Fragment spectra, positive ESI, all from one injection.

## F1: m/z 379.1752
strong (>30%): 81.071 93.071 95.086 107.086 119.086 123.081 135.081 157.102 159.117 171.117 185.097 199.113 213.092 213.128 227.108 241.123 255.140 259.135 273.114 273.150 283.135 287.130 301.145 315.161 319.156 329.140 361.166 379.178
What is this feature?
C20H27O7+; most likely C20H26O7 as [M+H]+. No structure assigned. Confidence 0.87. tR 467 s.
Peaks: 81.071 = C6H9+ | 93.071 = C7H9+ | 95.086 = C7H11+ | 107.086 = C8H11+ | 119.086 = C9H11+ | 157.102 = C12H13+ | 159.117 = C12H15+ | 171.117 = C13H15+ | 185.097 = C13H13O+ | 199.113 = C14H15O+ | 213.092 = C14H13O2+ | 213.128 = C15H17O+ | 227.108 = C15H15O2+ | 241.123 = C16H17O2+ | 255.140 = C17H19O2+ | 259.135 = C16H19O3+ | 273.114 = C16H17O4+ | 273.150 = C17H21O3+ | 283.135 = C18H19O3+ | 287.130 = C17H19O4+ | 301.145 = C18H21O4+ | 315.161 = C19H23O4+ | 319.156 = C18H23O5+ | 329.140 = C19H21O5+ | 361.166 = C20H25O6+ | 379.178 = precursor

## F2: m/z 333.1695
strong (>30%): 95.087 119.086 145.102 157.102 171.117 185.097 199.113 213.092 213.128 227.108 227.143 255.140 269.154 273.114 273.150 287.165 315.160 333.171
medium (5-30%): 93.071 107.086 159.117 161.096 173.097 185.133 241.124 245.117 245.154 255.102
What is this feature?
Ion formula C19H25O5+; adduct and structure open. Confidence 1.00. tR 470 s.
Peaks: 93.071 = C7H9+ | 95.087 = C7H11+ | 107.086 = C8H11+ | 119.086 = C9H11+ | 157.102 = C12H13+ | 159.117 = C12H15+ | 161.096 = C11H13O+ | 171.117 = C13H15+ | 173.097 = C12H13O+ | 185.097 = C13H13O+ | 185.133 = C14H17+ | 199.113 = C14H15O+ | 213.092 = C14H13O2+ | 213.128 = C15H17O+ | 227.108 = C15H15O2+ | 241.124 = C16H17O2+ | 255.102 = C16H15O3+ | 255.140 = C17H19O2+ | 269.154 = C18H21O2+ | 273.114 = C16H17O4+ | 273.150 = C17H21O3+ | 287.165 = C18H23O3+ | 315.160 = C19H23O4+ | 333.171 = precursor

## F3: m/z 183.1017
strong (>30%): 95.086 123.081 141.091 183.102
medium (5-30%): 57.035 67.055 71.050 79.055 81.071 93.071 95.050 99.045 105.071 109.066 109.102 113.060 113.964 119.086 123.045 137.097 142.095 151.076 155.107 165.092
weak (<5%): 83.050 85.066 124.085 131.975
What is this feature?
Ion formula C10H15O3+; adduct and structure open. Confidence 1.00. tR 475 s.
Peaks: 57.035 = C3H5O+ | 67.055 = C5H7+ | 71.050 = C4H7O+ | 79.055 = C6H7+ | 81.071 = C6H9+ | 83.050 = C5H7O+ | 93.071 = C7H9+ | 95.050 = C6H7O+ | 95.086 = C7H11+ | 99.045 = C5H7O2+ | 105.071 = C8H9+ | 109.066 = C7H9O+ | 109.102 = C8H13+ | 113.060 = C6H9O2+ | 119.086 = C9H11+ | 123.045 = C7H7O2+ | 137.097 = C9H13O+ | 141.091 = C8H13O2+ | 151.076 = C9H11O2+ | 155.107 = C9H15O2+ | 165.092 = C10H13O2+ | 183.102 = precursor

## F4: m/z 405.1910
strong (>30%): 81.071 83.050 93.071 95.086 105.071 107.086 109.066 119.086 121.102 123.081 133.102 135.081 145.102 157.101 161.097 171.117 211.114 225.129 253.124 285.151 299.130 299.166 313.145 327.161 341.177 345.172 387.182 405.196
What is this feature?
Unknown. tR 478 s.

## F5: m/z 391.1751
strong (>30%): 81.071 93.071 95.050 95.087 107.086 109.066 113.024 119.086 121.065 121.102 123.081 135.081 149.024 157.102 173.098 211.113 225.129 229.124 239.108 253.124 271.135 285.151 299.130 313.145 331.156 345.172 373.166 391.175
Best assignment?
Unknown. tR 478 s.

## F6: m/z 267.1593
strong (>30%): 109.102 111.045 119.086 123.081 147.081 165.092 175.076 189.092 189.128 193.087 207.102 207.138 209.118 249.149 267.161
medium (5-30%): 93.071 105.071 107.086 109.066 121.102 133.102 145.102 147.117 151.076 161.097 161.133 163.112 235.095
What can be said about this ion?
Ion formula C15H23O4+; adduct and structure open. Confidence 1.00. tR 484 s.
Peaks: 93.071 = C7H9+ | 105.071 = C8H9+ | 107.086 = C8H11+ | 109.066 = C7H9O+ | 109.102 = C8H13+ | 111.045 = C6H7O2+ | 119.086 = C9H11+ | 147.081 = C10H11O+ | 147.117 = C11H15+ | 151.076 = C9H11O2+ | 161.097 = C11H13O+ | 161.133 = C12H17+ | 163.112 = C11H15O+ | 165.092 = C10H13O2+ | 189.092 = C12H13O2+ | 189.128 = C13H17O+ | 193.087 = C11H13O3+ | 207.138 = C13H19O2+ | 209.118 = C12H17O3+ | 249.149 = C15H21O3+ | 267.161 = precursor
Ranked candidates: CC1=COC2OC3(C)CCC4C(C)CCC1C24OO3 as [M+H]+ 0.11 | Dihydroartemisinin, CC1CCC2C(C)C(O)OC3OC4(C)CCC1C32OO4 as [M+H-H2O]+ 0.04 | CC1CCCC23OC2C2(O)OOC(C)(C)C2=CC13C as [M+H]+ 0.04 | none of these 0.81

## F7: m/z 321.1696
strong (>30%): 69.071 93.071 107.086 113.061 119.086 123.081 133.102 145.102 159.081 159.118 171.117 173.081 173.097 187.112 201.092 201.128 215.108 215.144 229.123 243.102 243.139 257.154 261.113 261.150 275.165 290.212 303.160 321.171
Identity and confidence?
Ion formula C18H25O5+; adduct and structure open. Confidence 0.99. tR 487 s.
Peaks: 69.071 = C5H9+ | 93.071 = C7H9+ | 107.086 = C8H11+ | 113.061 = C6H9O2+ | 119.086 = C9H11+ | 159.081 = C11H11O+ | 159.118 = C12H15+ | 171.117 = C13H15+ | 173.081 = C8H13O4+ | 173.097 = C12H13O+ | 187.112 = C13H15O+ | 201.092 = C13H13O2+ | 201.128 = C14H17O+ | 215.108 = C14H15O2+ | 215.144 = C15H19O+ | 229.123 = C15H17O2+ | 243.139 = C16H19O2+ | 261.113 = C15H17O4+ | 261.150 = C16H21O3+ | 303.160 = C18H23O4+ | 321.171 = precursor

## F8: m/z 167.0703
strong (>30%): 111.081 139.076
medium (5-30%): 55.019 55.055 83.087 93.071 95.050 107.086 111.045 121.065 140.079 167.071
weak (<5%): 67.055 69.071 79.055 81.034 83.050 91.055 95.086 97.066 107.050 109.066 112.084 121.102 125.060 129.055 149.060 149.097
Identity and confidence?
Ion formula C9H11O3+; adduct and structure open. Confidence 1.00. tR 490 s.
Peaks: 55.019 = C3H3O+ | 55.055 = C4H7+ | 79.055 = C6H7+ | 81.034 = C5H5O+ | 83.087 = C6H11+ | 93.071 = C7H9+ | 95.050 = C6H7O+ | 111.045 = C6H7O2+ | 111.081 = C7H11O+ | 121.065 = C8H9O+ | 129.055 = C6H9O3+ | 139.076 = C8H11O2+ | 167.071 = precursor

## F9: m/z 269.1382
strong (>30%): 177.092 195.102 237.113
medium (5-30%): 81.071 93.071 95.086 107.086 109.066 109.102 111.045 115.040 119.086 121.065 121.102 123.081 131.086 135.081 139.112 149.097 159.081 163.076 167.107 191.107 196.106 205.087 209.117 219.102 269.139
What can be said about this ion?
C14H21O5+; most likely C14H20O5 as [M+H]+. No structure assigned. Confidence 0.95. tR 490 s.
Peaks: 81.071 = C6H9+ | 93.071 = C7H9+ | 95.086 = C7H11+ | 107.086 = C8H11+ | 109.066 = C7H9O+ | 109.102 = C8H13+ | 111.045 = C6H7O2+ | 115.040 = C5H7O3+ | 119.086 = C9H11+ | 121.065 = C8H9O+ | 131.086 = C10H11+ | 139.112 = C9H15O+ | 149.097 = C10H13O+ | 159.081 = C11H11O+ | 163.076 = C10H11O2+ | 167.107 = C10H15O2+ | 177.092 = C11H13O2+ | 191.107 = C12H15O2+ | 195.102 = C11H15O3+ | 205.087 = C12H13O3+ | 219.102 = C13H15O3+ | 237.113 = C13H17O4+ | 269.139 = precursor

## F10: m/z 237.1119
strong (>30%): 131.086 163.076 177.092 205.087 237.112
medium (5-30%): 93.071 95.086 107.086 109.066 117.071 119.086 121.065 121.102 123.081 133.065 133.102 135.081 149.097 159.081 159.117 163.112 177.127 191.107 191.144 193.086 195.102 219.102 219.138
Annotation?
Ion formula C13H17O4+; adduct and structure open. Confidence 1.00. tR 492 s.
Peaks: 93.071 = C7H9+ | 95.086 = C7H11+ | 107.086 = C8H11+ | 109.066 = C7H9O+ | 117.071 = C9H9+ | 119.086 = C9H11+ | 121.065 = C8H9O+ | 131.086 = C10H11+ | 133.065 = C9H9O+ | 149.097 = C10H13O+ | 159.081 = C11H11O+ | 159.117 = C12H15+ | 163.076 = C10H11O2+ | 163.112 = C11H15O+ | 177.092 = C11H13O2+ | 191.107 = C12H15O2+ | 193.086 = C11H13O3+ | 195.102 = C11H15O3+ | 205.087 = C12H13O3+ | 219.102 = C13H15O3+ | 237.112 = precursor

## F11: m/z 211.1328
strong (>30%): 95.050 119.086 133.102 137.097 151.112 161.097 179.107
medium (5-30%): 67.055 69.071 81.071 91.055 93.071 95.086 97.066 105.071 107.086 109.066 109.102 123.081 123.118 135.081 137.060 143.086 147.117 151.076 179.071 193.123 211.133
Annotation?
Ion formula C12H19O3+; adduct and structure open. Confidence 1.00. tR 496 s.
Peaks: 67.055 = C5H7+ | 69.071 = C5H9+ | 81.071 = C6H9+ | 91.055 = C7H7+ | 93.071 = C7H9+ | 95.050 = C6H7O+ | 95.086 = C7H11+ | 97.066 = C6H9O+ | 105.071 = C8H9+ | 107.086 = C8H11+ | 109.066 = C7H9O+ | 109.102 = C8H13+ | 119.086 = C9H11+ | 123.118 = C9H15+ | 137.060 = C8H9O2+ | 137.097 = C9H13O+ | 143.086 = C11H11+ | 147.117 = C11H15+ | 151.076 = C9H11O2+ | 151.112 = C10H15O+ | 161.097 = C11H13O+ | 179.107 = C11H15O2+ | 193.123 = C12H17O2+ | 211.133 = precursor

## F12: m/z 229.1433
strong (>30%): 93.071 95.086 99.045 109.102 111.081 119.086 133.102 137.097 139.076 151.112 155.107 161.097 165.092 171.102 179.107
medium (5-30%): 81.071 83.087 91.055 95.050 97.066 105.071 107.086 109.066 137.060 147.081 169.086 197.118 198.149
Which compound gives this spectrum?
C12H21O4+; most likely C12H20O4 as [M+H]+. No structure assigned. Confidence 0.97. tR 497 s.
Peaks: 81.071 = C6H9+ | 83.087 = C6H11+ | 91.055 = C7H7+ | 93.071 = C7H9+ | 95.050 = C6H7O+ | 95.086 = C7H11+ | 97.066 = C6H9O+ | 99.045 = C5H7O2+ | 105.071 = C8H9+ | 107.086 = C8H11+ | 109.066 = C7H9O+ | 109.102 = C8H13+ | 111.081 = C7H11O+ | 119.086 = C9H11+ | 137.097 = C9H13O+ | 139.076 = C8H11O2+ | 147.081 = C10H11O+ | 151.112 = C10H15O+ | 155.107 = C9H15O2+ | 161.097 = C11H13O+ | 165.092 = C10H13O2+ | 169.086 = C9H13O3+ | 171.102 = C9H15O3+ | 179.107 = C11H15O2+ | 197.118 = C11H17O3+

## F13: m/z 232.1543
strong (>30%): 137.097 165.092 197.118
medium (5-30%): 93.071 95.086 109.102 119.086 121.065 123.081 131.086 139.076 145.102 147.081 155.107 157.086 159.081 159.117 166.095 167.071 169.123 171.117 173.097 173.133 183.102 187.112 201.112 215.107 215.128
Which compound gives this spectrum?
C11H22NO4+; most likely C11H18O4 as [M+NH4]+. No structure assigned. Confidence 1.00. tR 498 s.
Peaks: 93.071 = C7H9+ | 95.086 = C7H11+ | 109.102 = C8H13+ | 119.086 = C9H11+ | 121.065 = C8H9O+ | 131.086 = C10H11+ | 137.097 = C9H13O+ | 139.076 = C8H11O2+ | 147.081 = C10H11O+ | 155.107 = C9H15O2+ | 157.086 = C8H13O3+ | 165.092 = C10H13O2+ | 169.123 = C10H17O2+ | 183.102 = C10H15O3+ | 197.118 = C11H17O3+

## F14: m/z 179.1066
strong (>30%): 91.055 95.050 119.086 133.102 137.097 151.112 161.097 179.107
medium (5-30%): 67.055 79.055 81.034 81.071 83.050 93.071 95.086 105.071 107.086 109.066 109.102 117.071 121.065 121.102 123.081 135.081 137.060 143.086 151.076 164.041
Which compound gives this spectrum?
Ion formula C11H15O2+; adduct and structure open. Confidence 1.00. tR 498 s.
Peaks: 67.055 = C5H7+ | 79.055 = C6H7+ | 81.034 = C5H5O+ | 81.071 = C6H9+ | 83.050 = C5H7O+ | 91.055 = C7H7+ | 93.071 = C7H9+ | 95.050 = C6H7O+ | 95.086 = C7H11+ | 105.071 = C8H9+ | 107.086 = C8H11+ | 109.066 = C7H9O+ | 109.102 = C8H13+ | 117.071 = C9H9+ | 119.086 = C9H11+ | 121.065 = C8H9O+ | 137.060 = C8H9O2+ | 137.097 = C9H13O+ | 143.086 = C11H11+ | 151.076 = C9H11O2+ | 151.112 = C10H15O+ | 161.097 = C11H13O+ | 179.107 = precursor

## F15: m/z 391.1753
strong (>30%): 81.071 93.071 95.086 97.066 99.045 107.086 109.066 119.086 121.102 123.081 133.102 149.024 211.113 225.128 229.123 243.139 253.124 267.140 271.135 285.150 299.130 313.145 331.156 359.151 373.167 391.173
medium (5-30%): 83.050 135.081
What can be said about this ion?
Unassigned. tR 502 s.

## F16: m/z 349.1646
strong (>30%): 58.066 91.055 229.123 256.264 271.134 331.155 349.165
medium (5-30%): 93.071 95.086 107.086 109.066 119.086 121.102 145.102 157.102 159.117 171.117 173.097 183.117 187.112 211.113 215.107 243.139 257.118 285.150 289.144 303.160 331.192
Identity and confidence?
Ion formula C19H25O6+; adduct and structure open. Confidence 1.00. tR 503 s.
Peaks: 91.055 = C7H7+ | 93.071 = C7H9+ | 95.086 = C7H11+ | 107.086 = C8H11+ | 109.066 = C7H9O+ | 119.086 = C9H11+ | 157.102 = C12H13+ | 159.117 = C12H15+ | 171.117 = C13H15+ | 173.097 = C12H13O+ | 183.117 = C14H15+ | 187.112 = C13H15O+ | 211.113 = C15H15O+ | 215.107 = C14H15O2+ | 229.123 = C15H17O2+ | 243.139 = C16H19O2+ | 257.118 = C16H17O3+ | 271.134 = C17H19O3+ | 285.150 = C18H21O3+ | 289.144 = C17H21O4+ | 349.165 = precursor

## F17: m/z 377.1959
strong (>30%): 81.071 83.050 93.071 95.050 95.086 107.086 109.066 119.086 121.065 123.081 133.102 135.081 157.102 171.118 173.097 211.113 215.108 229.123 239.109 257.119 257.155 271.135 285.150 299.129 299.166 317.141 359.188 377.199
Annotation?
Ion formula C21H29O6+; adduct and structure open. Confidence 1.00. tR 505 s.
Peaks: 81.071 = C6H9+ | 83.050 = C5H7O+ | 93.071 = C7H9+ | 95.050 = C6H7O+ | 95.086 = C7H11+ | 107.086 = C8H11+ | 109.066 = C7H9O+ | 119.086 = C9H11+ | 121.065 = C8H9O+ | 157.102 = C12H13+ | 171.118 = C13H15+ | 173.097 = C12H13O+ | 211.113 = C15H15O+ | 215.108 = C14H15O2+ | 229.123 = C15H17O2+ | 257.119 = C16H17O3+ | 257.155 = C17H21O2+ | 271.135 = C17H19O3+ | 285.150 = C18H21O3+ | 299.129 = C18H19O4+ | 299.166 = C19H23O3+ | 317.141 = C18H21O5+ | 359.188 = C21H27O5+ | 377.199 = precursor

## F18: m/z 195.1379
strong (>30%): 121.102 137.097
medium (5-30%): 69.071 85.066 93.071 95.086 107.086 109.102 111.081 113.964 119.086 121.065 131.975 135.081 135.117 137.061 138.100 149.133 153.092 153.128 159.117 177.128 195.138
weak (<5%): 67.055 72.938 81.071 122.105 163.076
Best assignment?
Ion formula C12H19O2+; adduct and structure open. Confidence 1.00. tR 507 s.
Peaks: 67.055 = C5H7+ | 69.071 = C5H9+ | 81.071 = C6H9+ | 85.066 = C5H9O+ | 93.071 = C7H9+ | 95.086 = C7H11+ | 107.086 = C8H11+ | 109.102 = C8H13+ | 111.081 = C7H11O+ | 119.086 = C9H11+ | 121.065 = C8H9O+ | 135.117 = C10H15+ | 137.061 = C8H9O2+ | 137.097 = C9H13O+ | 149.133 = C11H17+ | 153.092 = C9H13O2+ | 153.128 = C10H17O+ | 159.117 = C12H15+ | 177.128 = C12H17O+ | 195.138 = precursor

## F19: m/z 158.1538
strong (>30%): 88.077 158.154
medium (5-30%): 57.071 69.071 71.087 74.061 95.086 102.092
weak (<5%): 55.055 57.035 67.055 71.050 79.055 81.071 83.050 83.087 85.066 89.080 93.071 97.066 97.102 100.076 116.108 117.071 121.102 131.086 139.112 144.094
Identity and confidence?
C9H20NO+; most likely C9H19NO as [M+H]+. No structure assigned. Confidence 0.95. tR 508 s.
Peaks: 55.055 = C4H7+ | 57.071 = C4H9+ | 67.055 = C5H7+ | 69.071 = C5H9+ | 71.050 = C4H7O+ | 71.087 = C5H11+ | 74.061 = C3H8NO+ | 81.071 = C6H9+ | 88.077 = C4H10NO+ | 95.086 = C7H11+ | 97.102 = C7H13+ | 100.076 = C5H10NO+ | 102.092 = C5H12NO+ | 116.108 = C6H14NO+ | 158.154 = precursor
Ranked candidates for C9H19NO [M+H]+: Nonanamide, CCCCCCCCC(N)=O 0.32 | none of these 0.68

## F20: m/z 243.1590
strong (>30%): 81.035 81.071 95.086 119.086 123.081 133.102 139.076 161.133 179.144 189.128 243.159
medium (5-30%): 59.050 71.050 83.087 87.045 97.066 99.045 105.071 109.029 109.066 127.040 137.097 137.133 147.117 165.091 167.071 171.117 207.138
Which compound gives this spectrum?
C13H23O4+; most likely C13H22O4 as [M+H]+. No structure assigned. Confidence 0.95. tR 508 s.
Peaks: 59.050 = C3H7O+ | 71.050 = C4H7O+ | 81.035 = C5H5O+ | 81.071 = C6H9+ | 83.087 = C6H11+ | 87.045 = C4H7O2+ | 95.086 = C7H11+ | 97.066 = C6H9O+ | 99.045 = C5H7O2+ | 105.071 = C8H9+ | 109.029 = C6H5O2+ | 109.066 = C7H9O+ | 119.086 = C9H11+ | 127.040 = C6H7O3+ | 137.097 = C9H13O+ | 137.133 = C10H17+ | 139.076 = C8H11O2+ | 147.117 = C11H15+ | 161.133 = C12H17+ | 165.091 = C10H13O2+ | 171.117 = C13H15+ | 179.144 = C12H19O+ | 189.128 = C13H17O+ | 207.138 = C13H19O2+ | 243.159 = precursor

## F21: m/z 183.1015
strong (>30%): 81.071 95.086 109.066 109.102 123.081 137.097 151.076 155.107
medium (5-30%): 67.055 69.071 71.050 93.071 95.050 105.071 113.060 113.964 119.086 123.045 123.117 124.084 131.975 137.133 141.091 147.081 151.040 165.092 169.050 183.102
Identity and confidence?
Ion formula C10H15O3+; adduct and structure open. Confidence 1.00. tR 508 s.
Peaks: 67.055 = C5H7+ | 69.071 = C5H9+ | 71.050 = C4H7O+ | 81.071 = C6H9+ | 93.071 = C7H9+ | 95.050 = C6H7O+ | 95.086 = C7H11+ | 105.071 = C8H9+ | 109.066 = C7H9O+ | 109.102 = C8H13+ | 113.060 = C6H9O2+ | 119.086 = C9H11+ | 123.045 = C7H7O2+ | 137.097 = C9H13O+ | 141.091 = C8H13O2+ | 147.081 = C10H11O+ | 151.076 = C9H11O2+ | 155.107 = C9H15O2+ | 165.092 = C10H13O2+ | 183.102 = precursor

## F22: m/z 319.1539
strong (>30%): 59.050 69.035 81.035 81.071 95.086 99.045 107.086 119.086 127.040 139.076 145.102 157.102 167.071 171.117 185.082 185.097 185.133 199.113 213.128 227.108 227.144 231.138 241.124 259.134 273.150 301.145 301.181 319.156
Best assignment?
Ion formula C18H23O5+; adduct and structure open. Confidence 1.00. tR 512 s.
Peaks: 59.050 = C3H7O+ | 69.035 = C4H5O+ | 81.035 = C5H5O+ | 81.071 = C6H9+ | 95.086 = C7H11+ | 99.045 = C5H7O2+ | 107.086 = C8H11+ | 119.086 = C9H11+ | 127.040 = C6H7O3+ | 139.076 = C8H11O2+ | 157.102 = C12H13+ | 167.071 = C9H11O3+ | 171.117 = C13H15+ | 185.082 = C9H13O4+ | 185.097 = C13H13O+ | 185.133 = C14H17+ | 199.113 = C14H15O+ | 213.128 = C15H17O+ | 227.108 = C15H15O2+ | 227.144 = C16H19O+ | 241.124 = C16H17O2+ | 259.134 = C16H19O3+ | 273.150 = C17H21O3+ | 301.145 = C18H21O4+ | 319.156 = precursor

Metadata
Listed for the study as a whole: Synechococcus, environmental samples
Acquired on: Q Exactive
Method: Pos mode, MS2
Dataset: Dissolved organic matter and algal extract Interlab Study 2021
Tags: Marine water, Phytoplankton
Repository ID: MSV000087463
